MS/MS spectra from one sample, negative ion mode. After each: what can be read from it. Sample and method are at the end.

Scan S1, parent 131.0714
s >25%	131.0715 [C6H11O3- precursor], 85.0659 [C5H9O- (CH2O2 lost)]
w <5%	113.0245, 87.0452 [C4H7O2- (C2H4O lost)]
What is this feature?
Composition C6H11O3-; not identified further. Estimated probability 1.00.

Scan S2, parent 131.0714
s >25%	131.0715 [C6H11O3- precursor], 85.0659 [C5H9O- (CH2O2 lost)]
w <5%	113.0244, 87.0452 [C4H7O2- (C2H4O lost)]
What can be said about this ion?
Composition C6H11O3-; not identified further. Estimated probability 1.00.

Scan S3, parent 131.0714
s >25%	131.0715 [C6H11O3- precursor], 85.0659 [C5H9O- (CH2O2 lost)]
w <5%	113.0244, 85.0295 [C4H5O2- (C2H6O lost)], 73.0294 [C3H5O2- (C3H6O lost)]
Identity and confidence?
Composition C6H11O3-; not identified further. Estimated probability 1.00.

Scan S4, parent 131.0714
s >25%	131.0714 [C6H11O3- precursor], 85.0658 [C5H9O- (CH2O2 lost)]
w <5%	113.0244, 85.0296 [C4H5O2- (C2H6O lost)], 73.0294 [C3H5O2- (C3H6O lost)]
Best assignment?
Composition C6H11O3-; not identified further. Estimated probability 1.00.

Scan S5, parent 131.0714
s >25%	131.0715 [C6H11O3- precursor], 85.0659 [C5H9O- (CH2O2 lost)]
w <5%	113.0245, 87.0452 [C4H7O2- (C2H4O lost)], 85.0295 [C4H5O2- (C2H6O lost)], 73.0295 [C3H5O2- (C3H6O lost)]
Best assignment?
Composition C6H11O3-; not identified further. Estimated probability 1.00.

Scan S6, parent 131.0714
s >25%	131.0714 [C6H11O3- precursor], 85.0659 [C5H9O- (CH2O2 lost)]
m 5-25%	113.0244, 85.0295 [C4H5O2- (C2H6O lost)], 73.0295 [C3H5O2- (C3H6O lost)]
Best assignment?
Composition C6H11O3-; not identified further. Estimated probability 1.00.

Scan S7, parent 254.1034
s >25%	254.1034 [C12H16NO5- precursor], 210.0771 [C10H12NO4- (C2H4O lost)]
m 5-25%	236.0929 [C12H14NO4- (H2O lost)], 202.0788, 192.1029 [C11H14NO2- (CH2O3 lost)], 174.0923 [C11H12NO- (CH4O4 lost)], 166.0872 [C9H12NO2- (C3H4O3 lost)], 148.0768 [C9H10NO- (C3H6O4 lost)], 72.0217
Identity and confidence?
C12H16NO5-; most likely C12H17NO5 as [M-H]-. No structure assigned. Estimated probability 0.98.
Ranked candidates for C12H17NO5 [M-H]-: CC1=C(C(=O)O)N2C(=O)C(C(C)O)C2C1CCO (0.10); CC(O)C1C(=O)N2C(C(=O)O)=C(CCCO)CC12 (0.10); CC(O)C1C(=O)N2C(C(=O)O)=C(C(C)(C)C)OC12 (0.04); CC(O)C(C(=O)O)N1C(=O)C2CCCCC2C1=O (0.04); something else (0.72)

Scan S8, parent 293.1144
s >25%	293.1146 [C14H17N2O5- precursor], 249.0880 [C12H13N2O4- (C2H4O lost)], 74.0248 [C2H4NO2-]
m 5-25%	249.1245 [C13H17N2O3- (CO2 lost)], 248.0802 [C12H12N2O4-•], 231.1141 [C13H15N2O2- (CH2O3 lost)], 231.0848, 216.0904 [C12H12N2O2-•], 205.0983 [C11H13N2O2- (C3H4O3 lost)], 202.0788, 162.0561 [C9H8NO2- (C5H9NO3 lost)]
Best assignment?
C14H17N2O5-; most likely C14H18N2O5 as [M-H]-. No structure assigned. Estimated probability 0.76.

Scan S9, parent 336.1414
s >25%	61.9885
m 5-25%	273.1458, 229.1196 [C10H17N2O4- (C2H5NO4 lost)], 143.1192 [C7H15N2O- (C5H7NO7 lost)], 130.0875 [C6H12NO2-]
What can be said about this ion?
Precursor ion composition C12H22N3O8-; no structure assigned.

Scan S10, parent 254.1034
s >25%	254.1034 [C12H16NO5- precursor], 210.0771 [C10H12NO4- (C2H4O lost)]
m 5-25%	236.0929 [C12H14NO4- (H2O lost)], 202.0788, 192.1028 [C11H14NO2- (CH2O3 lost)], 174.0922 [C11H12NO- (CH4O4 lost)], 166.0873 [C9H12NO2- (C3H4O3 lost)], 148.0768 [C9H10NO- (C3H6O4 lost)], 72.0217
w <5%	210.1127 [C11H16NO3- (CO2 lost)], 136.0767 [C8H10NO- (C4H6O4 lost)], 71.0138 [C3H3O2- (C9H13NO3 lost)]
Identity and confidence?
C12H16NO5-; most likely C12H17NO5 as [M-H]-. No structure assigned. Estimated probability 0.98.
Ranked candidates for C12H17NO5 [M-H]-: CC1=C(C(=O)O)N2C(=O)C(C(C)O)C2C1CCO (0.10); CC(O)C1C(=O)N2C(C(=O)O)=C(CCCO)CC12 (0.10); CC(O)C1C(=O)N2C(C(=O)O)=C(C(C)(C)C)OC12 (0.04); CC(O)C(C(=O)O)N1C(=O)C2CCCCC2C1=O (0.04); something else (0.72)

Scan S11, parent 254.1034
s >25%	254.1034 [C12H16NO5- precursor], 210.0772 [C10H12NO4- (C2H4O lost)]
m 5-25%	202.0788, 192.1030 [C11H14NO2- (CH2O3 lost)], 166.0874 [C9H12NO2- (C3H4O3 lost)]
Which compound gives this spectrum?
C12H16NO5-; most likely C12H17NO5 as [M-H]-. No structure assigned. Estimated probability 0.99.
Ranked candidates for C12H17NO5 [M-H]-: CC1=C(C(=O)O)N2C(=O)C(C(C)O)C2C1CCO (0.05); CC(O)C(C(=O)O)N1C(=O)C2CCCCC2C1=O (0.04); CC(O)C1C(=O)N2C(C(=O)O)=C(C(C)(C)C)OC12 (0.04); something else (0.87)

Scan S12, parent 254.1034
s >25%	254.1037 [C12H16NO5- precursor], 210.0773 [C10H12NO4- (C2H4O lost)]
m 5-25%	236.0930 [C12H14NO4- (H2O lost)], 192.1031 [C11H14NO2- (CH2O3 lost)], 174.0925 [C11H12NO- (CH4O4 lost)], 166.0874 [C9H12NO2- (C3H4O3 lost)], 148.0769 [C9H10NO- (C3H6O4 lost)], 72.0218
What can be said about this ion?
C12H16NO5-; most likely C12H17NO5 as [M-H]-. No structure assigned. Estimated probability 0.98.
Ranked candidates for C12H17NO5 [M-H]-: CC1=C(C(=O)O)N2C(=O)C(C(C)O)C2C1CCO (0.10); CC(O)C1C(=O)N2C(C(=O)O)=C(CCCO)CC12 (0.10); CC(O)C1C(=O)N2C(C(=O)O)=C(C(C)(C)C)OC12 (0.04); CC(O)C(C(=O)O)N1C(=O)C2CCCCC2C1=O (0.04); something else (0.72)

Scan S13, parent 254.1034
s >25%	254.1035 [C12H16NO5- precursor], 210.0772 [C10H12NO4- (C2H4O lost)]
m 5-25%	236.0930 [C12H14NO4- (H2O lost)], 210.1133 [C11H16NO3- (CO2 lost)], 202.0788, 192.1030 [C11H14NO2- (CH2O3 lost)], 174.0925 [C11H12NO- (CH4O4 lost)], 166.0873 [C9H12NO2- (C3H4O3 lost)], 148.0768 [C9H10NO- (C3H6O4 lost)], 72.0217
Which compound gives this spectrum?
C12H16NO5-; most likely C12H17NO5 as [M-H]-. No structure assigned. Estimated probability 0.98.
Ranked candidates for C12H17NO5 [M-H]-: CC1=C(C(=O)O)N2C(=O)C(C(C)O)C2C1CCO (0.10); CC(O)C1C(=O)N2C(C(=O)O)=C(CCCO)CC12 (0.10); CC(O)C1C(=O)N2C(C(=O)O)=C(C(C)(C)C)OC12 (0.04); CC(O)C(C(=O)O)N1C(=O)C2CCCCC2C1=O (0.04); something else (0.72)

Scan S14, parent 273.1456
s >25%	273.1462 [C12H21N2O5- precursor], 229.1202 [C10H17N2O4- (C2H4O lost)], 193.0508, 143.1192 [C7H15N2O- (C5H6O4 lost)], 130.0875 [C6H12NO2- (C6H9NO3 lost)]
m 5-25%	114.0562 [C5H8NO2- (C7H13NO3 lost)]
Annotation?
C12H21N2O5-; most likely C12H22N2O5 as [M-H]-. No structure assigned. Estimated probability 0.98.
Ranked candidates for C12H22N2O5 [M-H]-: CCC(C)C(NC(=O)C(NC(C)=O)C(C)O)C(=O)O (in silico) (0.07); CC(=O)NC(C(=O)NC(CC(C)C)C(=O)O)C(C)O (in silico) (0.03); something else (0.90)

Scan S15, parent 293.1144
s >25%	293.1149 [C14H17N2O5- precursor], 249.1248 [C13H17N2O3- (CO2 lost)], 249.0885 [C12H13N2O4- (C2H4O lost)], 162.0562 [C9H8NO2- (C5H9NO3 lost)], 74.0249 [C2H4NO2-]
m 5-25%	231.1144 [C13H15N2O2- (CH2O3 lost)], 231.0851, 216.0907 [C12H12N2O2-•], 205.0986 [C11H13N2O2- (C3H4O3 lost)], 202.0788, 190.0746 [C10H10N2O2-•]
Annotation?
C14H17N2O5-; most likely C14H18N2O5 as [M-H]-. No structure assigned. Estimated probability 0.76.

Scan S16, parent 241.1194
s >25%	241.1195 [C11H17N2O4- precursor], 197.1295 [C10H17N2O2- (CO2 lost)]
m 5-25%	202.0788
w <5%	141.1034 [C7H13N2O- (C4H4O3 lost)], 82.0299 [C4H4NO- (C7H13NO3 lost)]
Best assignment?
C11H17N2O4-; most likely C11H18N2O4 as [M-H]-. No structure assigned. Estimated probability 0.90.
Ranked candidates for C11H18N2O4 [M-H]-: Pyroglutamylleucine, CC(C)CC(NC(=O)C1CCC(=O)N1)C(=O)O (0.37); PyroglutamylIsoleucine, CCC(C)C(NC(=O)C1CCC(=O)N1)C(=O)O (0.11); something else (0.52)

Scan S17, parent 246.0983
s >25%	210.0774 [C10H12NO4- (2 H2O lost)], 130.0876 [C6H12NO2- (C4H4O4 lost)]
m 5-25%	142.0876 [C7H12NO2- (C3H4O4 lost)], 140.1083 [C8H14NO- (C2H2O5 lost)], 109.0172 [C5H3NO2-•]
Identity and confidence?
C10H16NO6-; most likely C10H17NO6 as [M-H]-. No structure assigned. Estimated probability 0.89.
Ranked candidates for C10H17NO6 [M-H]-: 2-(5-carboxypentylamino)butanedioic acid, O=C(O)CCCCCNC(CC(=O)O)C(=O)O (0.14); 2-[(1-carboxy-3-methylbutyl)amino]butanedioic acid, CC(C)CC(NC(CC(=O)O)C(=O)O)C(=O)O (0.05); something else (0.81)

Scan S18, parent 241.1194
s >25%	241.1194 [C11H17N2O4- precursor], 197.1295 [C10H17N2O2- (CO2 lost)]
w <5%	202.0788, 141.1033 [C7H13N2O- (C4H4O3 lost)], 130.0874 [C6H12NO2- (C5H5NO2 lost)], 82.0298 [C4H4NO- (C7H13NO3 lost)]
Identity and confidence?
C11H17N2O4-; most likely C11H18N2O4 as [M-H]-. No structure assigned. Estimated probability 0.99.
Ranked candidates for C11H18N2O4 [M-H]-: Pyroglutamylleucine, CC(C)CC(NC(=O)C1CCC(=O)N1)C(=O)O (0.41); PyroglutamylIsoleucine, CCC(C)C(NC(=O)C1CCC(=O)N1)C(=O)O (0.28); 2-[(5-oxopyrrolidine-2-carbonyl)amino]hexanoic acid, CCCCC(NC(=O)C1CCC(=O)N1)C(=O)O (0.05); something else (0.26)

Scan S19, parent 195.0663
s >25%	151.0765 [C9H11O2- (CO2 lost)], 79.0190 [C5H3O- (C5H8O3 lost)]
m 5-25%	195.0662 [C10H11O4- precursor], 153.0557 [C8H9O3- (C2H2O lost)], 151.0405 [C8H7O3- (C2H4O lost)], 109.0659 [C7H9O- (C3H2O3 lost)], 107.0503 [C7H7O- (C3H4O3 lost)], 95.0502 [C6H7O- (C4H4O3 lost)], 71.0503 [C4H7O- (C6H4O3 lost)]
Identity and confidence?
C10H11O4-; most likely C10H12O4 as [M-H]-. No structure assigned. Estimated probability 0.98.
Ranked candidates for C10H12O4 [M-H]-: CC(=O)C(C)c1cc(O)c(C)c(=O)o1 (in silico) (0.09); Cc1oc(=O)cc2c1CC(O)C(C)O2 (0.06); something else (0.85)

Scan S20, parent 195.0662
s >25%	195.0664 [C10H11O4- precursor], 151.0766 [C9H11O2- (CO2 lost)], 79.0190 [C5H3O- (C5H8O3 lost)]
m 5-25%	153.0558 [C8H9O3- (C2H2O lost)], 151.0408 [C8H7O3- (C2H4O lost)], 109.0660 [C7H9O- (C3H2O3 lost)], 107.0503 [C7H7O- (C3H4O3 lost)]
Best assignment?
C10H11O4-; most likely C10H12O4 as [M-H]-. No structure assigned. Estimated probability 0.98.
Ranked candidates for C10H12O4 [M-H]-: CC(=O)C(C)c1cc(O)c(C)c(=O)o1 (in silico) (0.09); Cc1oc(=O)cc2c1CC(O)C(C)O2 (0.06); something else (0.85)

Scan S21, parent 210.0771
s >25%	210.0757 [C10H12NO4- precursor], 166.0504 [C8H8NO3- (C2H4O lost)], 148.0768 [C9H10NO- (CH2O3 lost)], 122.0611 [C7H8NO- (C3H4O3 lost)], 66.0349 [C4H4N- (C6H8O4 lost)]
m 5-25%	202.0788
What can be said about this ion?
C10H12NO4-; most likely C10H13NO4 as [M-H]-. No structure assigned. Estimated probability 1.00.
Ranked candidates for C10H13NO4 [M-H]-: CC(O)C1C(=O)N2C(C(=O)O)=CC(C)C12 (0.13); CC1=C(C(=O)O)N2C(=O)C(C(C)O)C2C1 (0.10); CC(O)C12CC(=O)N1C(C(=O)O)=CC2C (0.04); something else (0.73)

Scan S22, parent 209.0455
s >25%	209.0457 [C10H9O5- precursor], 165.0557 [C9H9O3- (CO2 lost)]
m 5-25%	123.0453 [C7H7O2- (C3H2O3 lost)], 93.0346 [C6H5O- (C4H4O4 lost)]
w <5%	202.0788, 109.0296 [C6H5O2- (C4H4O3 lost)], 79.9575
What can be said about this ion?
C10H9O5-; most likely C10H10O5 as [M-H]-. No structure assigned. Estimated probability 0.99.

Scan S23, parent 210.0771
s >25%	210.0773 [C10H12NO4- precursor], 166.0873 [C9H12NO2- (CO2 lost)], 166.0510 [C8H8NO3- (C2H4O lost)], 148.0768 [C9H10NO- (CH2O3 lost)]
What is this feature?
C10H12NO4-; most likely C10H13NO4 as [M-H]-. No structure assigned. Estimated probability 0.99.
Ranked candidates for C10H13NO4 [M-H]-: 3-hydroxy-2-(4-hydroxyanilino)butanoic acid, CC(O)C(Nc1ccc(O)cc1)C(=O)O (0.13); CC(O)C1C(=O)N2C(C(=O)O)=CC(C)C12 (0.12); CC(O)C12CC(=O)N1C(C(=O)O)=CC2C (0.05); CC1=C(C(=O)O)N2C(=O)C(C(C)O)C2C1 (0.04); something else (0.66)

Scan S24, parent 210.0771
s >25%	210.0772 [C10H12NO4- precursor], 166.0874 [C9H12NO2- (CO2 lost)], 166.0510 [C8H8NO3- (C2H4O lost)], 148.0769 [C9H10NO- (CH2O3 lost)], 122.0612 [C7H8NO- (C3H4O3 lost)]
Identity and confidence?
C10H12NO4-; most likely C10H13NO4 as [M-H]-. No structure assigned. Estimated probability 0.99.
Ranked candidates for C10H13NO4 [M-H]-: 3-hydroxy-2-(4-hydroxyanilino)butanoic acid, CC(O)C(Nc1ccc(O)cc1)C(=O)O (0.13); CC(O)C1C(=O)N2C(C(=O)O)=CC(C)C12 (0.12); CC(O)C12CC(=O)N1C(C(=O)O)=CC2C (0.05); CC1=C(C(=O)O)N2C(=O)C(C(C)O)C2C1 (0.04); something else (0.66)

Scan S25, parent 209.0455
s >25%	209.0454 [C10H9O5- precursor], 165.0555 [C9H9O3- (CO2 lost)]
m 5-25%	202.0788, 123.0451 [C7H7O2- (C3H2O3 lost)], 93.0345 [C6H5O- (C4H4O4 lost)]
w <5%	109.0294 [C6H5O2- (C4H4O3 lost)]
What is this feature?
C10H9O5-; most likely C10H10O5 as [M-H]-. No structure assigned. Estimated probability 0.99.

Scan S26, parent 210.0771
s >25%	210.0768 [C10H12NO4- precursor], 166.0506 [C8H8NO3- (C2H4O lost)], 148.0768 [C9H10NO- (CH2O3 lost)], 122.0612 [C7H8NO- (C3H4O3 lost)], 66.0350 [C4H4N- (C6H8O4 lost)]
Identity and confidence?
C10H12NO4-; most likely C10H13NO4 as [M-H]-. No structure assigned. Estimated probability 1.00.
Ranked candidates for C10H13NO4 [M-H]-: CC(O)C1C(=O)N2C(C(=O)O)=CC(C)C12 (0.13); CC1=C(C(=O)O)N2C(=O)C(C(C)O)C2C1 (0.10); CC(O)C12CC(=O)N1C(C(=O)O)=CC2C (0.04); something else (0.73)

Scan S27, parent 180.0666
s >25%	180.0665 [C9H10NO3- precursor], 136.0768 [C8H10NO- (CO2 lost)], 66.0349 [C4H4N- (C5H6O3 lost)], 57.0346 [C3H5O- (C6H5NO2 lost)]
m 5-25%	101.0244 [C4H5O3- (C5H5N lost)], 89.0244 [C3H5O3- (C6H5N lost)], 80.0505 [C5H6N- (C4H4O3 lost)], 71.0139 [C3H3O2- (C6H7NO lost)], 59.0139 [C2H3O2- (C7H7NO lost)]
Best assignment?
Composition C9H10NO3-; not identified further. Estimated probability 0.99.

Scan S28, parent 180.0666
s >25%	180.0665 [C9H10NO3- precursor], 136.0768 [C8H10NO- (CO2 lost)], 66.0349 [C4H4N- (C5H6O3 lost)], 57.0346 [C3H5O- (C6H5NO2 lost)]
m 5-25%	101.0244 [C4H5O3- (C5H5N lost)], 89.0244 [C3H5O3- (C6H5N lost)], 80.0505 [C5H6N- (C4H4O3 lost)], 71.0138 [C3H3O2- (C6H7NO lost)], 59.0139 [C2H3O2- (C7H7NO lost)]
What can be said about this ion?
Composition C9H10NO3-; not identified further. Estimated probability 0.99.

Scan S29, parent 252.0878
s >25%	190.0874 [C11H12NO2- (CH2O3 lost)], 167.0349 [C8H7O4- (C4H7NO lost)], 164.0717 [C9H10NO2- (C3H4O3 lost)], 146.0612 [C9H8NO- (C3H6O4 lost)]
m 5-25%	252.0881 [C12H14NO5- precursor], 202.0788, 172.0769 [C11H10NO- (CH4O4 lost)], 123.0452 [C7H7O2- (C5H7NO3 lost)], 104.0506 [C7H6N- (C5H8O5 lost)]
Which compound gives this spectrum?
C12H14NO5-; most likely C12H15NO5 as [M-H]-. No structure assigned. Estimated probability 0.95.
Ranked candidates for C12H15NO5 [M-H]-: CC(O)C(C(=O)O)N1C(=O)C2=C(CCCC2)C1=O (0.09); CC(O)C1C(=O)N2C(C(=O)O)=C3CCCOC3C12 (0.08); CC(O)C1C(=O)N2C(C(=O)O)=C3C(O)CCC3C12 (in silico) (0.05); CC(O)C1C(=O)N2C(C(=O)O)=C3COCCC3C12 (0.04); CC(O)C1C(=O)N2C(C(=O)O)=C3CCOCC3C12 (0.04); something else (0.70)

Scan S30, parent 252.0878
s >25%	252.0879 [C12H14NO5- precursor], 208.0616 [C10H10NO4- (C2H4O lost)], 190.0874 [C11H12NO2- (CH2O3 lost)], 164.0716 [C9H10NO2- (C3H4O3 lost)], 146.0612 [C9H8NO- (C3H6O4 lost)]
Annotation?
C12H14NO5-; most likely C12H15NO5 as [M-H]-. No structure assigned. Estimated probability 0.91.
Ranked candidates for C12H15NO5 [M-H]-: CC(O)C(C(=O)O)N1C(=O)C2CC=CCC2C1=O (0.10); O=C(O)C1=CN(CCO)C(=O)C2C(CO)=CCC12 (in silico) (0.07); something else (0.83)

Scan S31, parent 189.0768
s >25%	189.0769 [C8H13O5- precursor], 129.0558 [C6H9O3- (C2H4O2 lost)]
m 5-25%	127.0765 [C7H11O2- (CH2O3 lost)], 99.0816 [C6H11O- (C2H2O4 lost)]
w <5%	171.0662 [C8H11O4- (H2O lost)], 145.0871 [C7H13O3- (CO2 lost)]
Best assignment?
Composition C8H13O5-; not identified further. Estimated probability 1.00.

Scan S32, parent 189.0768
s >25%	189.0767 [C8H13O5- precursor], 129.0557 [C6H9O3- (C2H4O2 lost)]
m 5-25%	127.0764 [C7H11O2- (CH2O3 lost)], 99.0815 [C6H11O- (C2H2O4 lost)]
w <5%	171.0662 [C8H11O4- (H2O lost)], 115.0400 [C5H7O3- (C3H6O2 lost)], 85.0658 [C5H9O- (C3H4O4 lost)]
Identity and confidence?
Composition C8H13O5-; not identified further. Estimated probability 1.00.

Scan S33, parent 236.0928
s >25%	236.0928 [C12H14NO4- precursor], 192.0667 [C10H10NO3- (C2H4O lost)], 118.0511 [C4H8NO3- from *NC(C(=O)O)C(C)O], 74.0248 [C2H4NO2- glycinate]
Identity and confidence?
phenylacetylthreonine, CC(O)C(NC(=O)Cc1ccccc1)C(=O)O; C12H15NO4, [M-H]-. No standard was run. Estimated probability 0.93.
Ranked candidates for C12H15NO4 [M-H]-: phenylacetylthreonine, CC(O)C(NC(=O)Cc1ccccc1)C(=O)O (0.93); something else (0.07)
